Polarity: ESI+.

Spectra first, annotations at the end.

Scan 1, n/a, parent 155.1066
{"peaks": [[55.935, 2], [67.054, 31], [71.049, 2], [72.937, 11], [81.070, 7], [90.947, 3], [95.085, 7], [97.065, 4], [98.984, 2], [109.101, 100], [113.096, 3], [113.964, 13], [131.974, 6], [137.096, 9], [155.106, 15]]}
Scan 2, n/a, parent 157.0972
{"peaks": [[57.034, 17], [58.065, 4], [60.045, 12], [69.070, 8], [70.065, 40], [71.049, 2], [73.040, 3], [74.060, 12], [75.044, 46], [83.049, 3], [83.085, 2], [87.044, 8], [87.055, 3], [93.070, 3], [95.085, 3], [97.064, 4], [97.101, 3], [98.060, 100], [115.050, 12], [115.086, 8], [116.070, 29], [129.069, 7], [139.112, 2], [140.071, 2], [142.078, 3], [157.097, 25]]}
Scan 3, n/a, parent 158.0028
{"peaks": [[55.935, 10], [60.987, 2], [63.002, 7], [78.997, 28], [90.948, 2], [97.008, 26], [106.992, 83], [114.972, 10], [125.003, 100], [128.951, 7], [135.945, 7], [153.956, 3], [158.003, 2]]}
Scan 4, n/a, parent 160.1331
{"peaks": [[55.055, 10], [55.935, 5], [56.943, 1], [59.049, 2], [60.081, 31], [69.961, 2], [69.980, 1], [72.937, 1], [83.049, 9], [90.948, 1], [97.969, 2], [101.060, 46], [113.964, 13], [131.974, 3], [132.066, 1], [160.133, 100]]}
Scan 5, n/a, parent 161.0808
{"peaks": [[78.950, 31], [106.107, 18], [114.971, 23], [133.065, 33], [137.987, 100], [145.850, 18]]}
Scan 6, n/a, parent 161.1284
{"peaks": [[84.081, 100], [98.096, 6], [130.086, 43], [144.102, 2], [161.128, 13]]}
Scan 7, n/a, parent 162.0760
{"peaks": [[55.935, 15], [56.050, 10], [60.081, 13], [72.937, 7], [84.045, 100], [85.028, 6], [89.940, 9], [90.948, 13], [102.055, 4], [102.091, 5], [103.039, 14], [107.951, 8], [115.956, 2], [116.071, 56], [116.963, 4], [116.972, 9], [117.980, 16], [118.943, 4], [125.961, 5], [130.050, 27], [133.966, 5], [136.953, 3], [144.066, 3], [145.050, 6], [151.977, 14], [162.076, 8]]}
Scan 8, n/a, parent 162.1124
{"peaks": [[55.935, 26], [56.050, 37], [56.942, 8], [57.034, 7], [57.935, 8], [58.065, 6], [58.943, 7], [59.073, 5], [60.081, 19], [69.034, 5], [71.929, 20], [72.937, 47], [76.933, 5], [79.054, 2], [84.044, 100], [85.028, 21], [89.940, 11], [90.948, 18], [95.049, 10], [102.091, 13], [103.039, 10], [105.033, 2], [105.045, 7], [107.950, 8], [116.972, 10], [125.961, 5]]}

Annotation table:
1 (155.1066): Likely formula C9H14O2 ([M+H]+, ion C9H15O2+). (p = 0.87).
Assigned peaks: m/z 155.106 C9H15O2+ (precursor); m/z 137.096 C9H13O+ (loss of H2O); m/z 109.101 C8H13+ (loss of CH2O2); m/z 95.085 C7H11+ (loss of C2H4O2); m/z 81.070 C6H9+ (loss of C3H6O2); m/z 67.054 C5H7+ (loss of C4H8O2)
2 (157.0972): Likely formula C7H12N2O2 ([M+H]+, ion C7H13N2O2+).
Assigned peaks: m/z 157.097 C7H13N2O2+ (precursor); m/z 116.070 C5H10NO2+ (loss of C2H3N); m/z 115.086 C5H11N2O+ (loss of C2H2O); m/z 115.050 C4H7N2O2+ (loss of C3H6); m/z 98.060 C5H8NO+ (loss of C2H5NO); m/z 87.044 C4H7O2+ (loss of C3H6N2); m/z 75.044 C3H7O2+ (loss of C4H6N2); m/z 74.060 C3H8NO+ (loss of C4H5NO); m/z 70.065 C4H8N+ (loss of C3H5NO2); m/z 69.070 C5H9+ (loss of C2H4N2O2); m/z 60.045 C2H6NO+ (loss of C5H7NO); m/z 57.034 C3H5O+
3 (158.0028): No annotation.
4 (160.1331): Ion formula C8H18NO2+; adduct and structure open. (p = 1.00).
Assigned peaks: m/z 160.133 C8H18NO2+ (precursor); m/z 101.060 C5H9O2+ (loss of C3H9N); m/z 83.049 C5H7O+ (loss of C3H11NO); m/z 60.081 C3H10N+; m/z 59.049 C3H7O+; m/z 55.055 C4H7+
5 (161.0808): No confident match or formula.
6 (161.1284): Neutral formula C7H16N2O2 ([M+H]+); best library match N-Methyllysine, SMILES C(CCCC(N)C(=O)O)NC.
Assigned peaks: m/z 161.128 C7H17N2O2+ (precursor); m/z 144.102 C7H14NO2+ (loss of NH3); m/z 130.086 C6H12NO2+ (loss of CH5N); m/z 98.096 C6H12N+ (loss of CH5NO2); m/z 84.081 C5H10N+ (loss of C2H7NO2)
7 (162.0760): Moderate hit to Glutamic acid gamma methyl ester, COC(=O)CCC(N)C(=O)O; C6H11NO4 as [M+H]+. The formula is firmer than the structure.
Assigned peaks: m/z 162.076 C6H12NO4+ (precursor); m/z 145.050 C6H9O4+ (loss of NH3); m/z 144.066 C6H10NO3+ (loss of H2O); m/z 130.050 C5H8NO3+ (loss of CH4O); m/z 116.071 C5H10NO2+ (loss of CH2O2); m/z 103.039 C4H7O3+ (loss of C2H5NO); m/z 102.055 C4H8NO2+ (loss of C2H4O2); m/z 85.028 C4H5O2+ (loss of C2H7NO2); m/z 84.045 C4H6NO+ (loss of C2H6O3); m/z 56.050 C3H6N+
8 (162.1124): Ion formula C7H16NO3+; adduct and structure open. (p = 1.00).
Assigned peaks: m/z 103.039 C4H7O3+ (loss of C3H9N); m/z 102.091 C5H12NO+ (loss of C2H4O2); m/z 95.049 C6H7O+ (loss of CH9NO2); m/z 85.028 C4H5O2+ (loss of C3H11NO); m/z 84.044 C4H6NO+ (loss of C3H10O2); m/z 69.034 C4H5O+ (loss of C3H11NO2); m/z 60.081 C3H10N+; m/z 58.065 C3H8N+; m/z 57.034 C3H5O+; m/z 56.050 C3H6N+
